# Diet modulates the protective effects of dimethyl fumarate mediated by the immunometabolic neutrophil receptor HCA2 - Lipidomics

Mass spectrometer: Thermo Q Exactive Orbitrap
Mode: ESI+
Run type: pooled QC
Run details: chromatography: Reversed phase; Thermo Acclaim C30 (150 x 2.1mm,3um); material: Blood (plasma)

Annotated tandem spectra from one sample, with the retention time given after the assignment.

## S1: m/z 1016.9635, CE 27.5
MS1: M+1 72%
- 71.0858:253 <C5H11+>
- 81.0702:387 <C6H9+>
- 83.0859:444 <C6H11+>
- 85.1016:185 <C6H13+>
- 91.9541:240
- 95.0859:670 <C7H11+>
- 97.1017:310 <C7H13+>
- 109.1018:439 <C8H13+>
- 111.1174:199 <C8H15+>
- 121.1014:200 <C9H13+>
- 123.1175:192 <C9H15+>
- 265.2527:206 <C18H33O+>
- 521.4606:517
- 603.5353:361 <C39H71O4+>
- 659.6025:213 <C43H79O4+>
- 717.6769:999 <C47H89O4+>
- 719.6877:312
- 799.7538:319 <C53H99O4+>
ID: Level 3: TG 62:2 | C65H122O6 | [M+NH4]+. Retention 1353 s.

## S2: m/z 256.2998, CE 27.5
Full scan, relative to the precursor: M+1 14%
- 60.0813:12 <C3H10N+>
- 91.9493:6
- 256.3006:999 <C17H38N+ precursor>
ID: [M]+ of C17H38N: Trimethyltetradecylammonium, CCCCCCCCCCCCCC[N+](C)(C)C, or an isomer much like it. Class: Organonitrogen compounds. Retention 1827 s.
Structure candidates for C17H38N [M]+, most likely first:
Trimethyltetradecylammonium, CCCCCCCCCCCCCC[N+](C)(C)C 92%
not listed 8%

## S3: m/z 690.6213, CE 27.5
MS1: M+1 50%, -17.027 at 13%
- 52.9020:85
- 91.9480:193
- 91.9532:322
- 109.1016:199 <C8H13+>
- 110.9776:104
- 135.1172:182 <C10H15+>
- 147.1174:344 <C11H15+>
- 161.1331:298 <C12H17+>
- 243.2118:176 <C18H27+>
- 274.9226:124
- 369.3524:999 <C27H45+>
- 506.7227:123
ID: cholesteryl ester; CE 20:4; C47H76O2; [M+NH4]+. Retention 1350 s.

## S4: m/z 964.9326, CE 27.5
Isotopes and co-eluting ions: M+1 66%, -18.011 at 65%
- 69.0701:132 <C5H9+>
- 71.0858:414 <C5H11+>
- 81.0700:272 <C6H9+>
- 83.0857:191 <C6H11+>
- 85.1015:284 <C6H13+>
- 91.9495:361
- 95.0860:470 <C7H11+>
- 97.1016:336 <C7H13+>
- 109.1016:300 <C8H13+>
- 111.1173:205 <C8H15+>
- 123.1177:209 <C9H15+>
- 226.9520:122
- 551.5042:375 <C35H67O4+>
- 579.5367:392 <C37H71O4+>
- 607.5687:129 <C39H75O4+>
- 635.5988:161 <C41H79O4+>
- 663.6331:492 <C43H83O4+>
- 691.6609:999 <C45H87O4+>
ID: Tentative composition C61H122NO6+. Retention 1355 s.

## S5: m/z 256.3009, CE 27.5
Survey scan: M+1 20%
- 60.0812:15 <C3H10N+>
- 94.1013:7
- 173.0939:7
- 256.3005:999 <C17H38N+ precursor>
ID: Ion formula C17H38N+; adduct and structure open. Class: Organonitrogen compounds. Retention 1380 s.
Structure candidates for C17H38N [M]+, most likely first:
Trimethyltetradecylammonium, CCCCCCCCCCCCCC[N+](C)(C)C 41%
not listed 59%
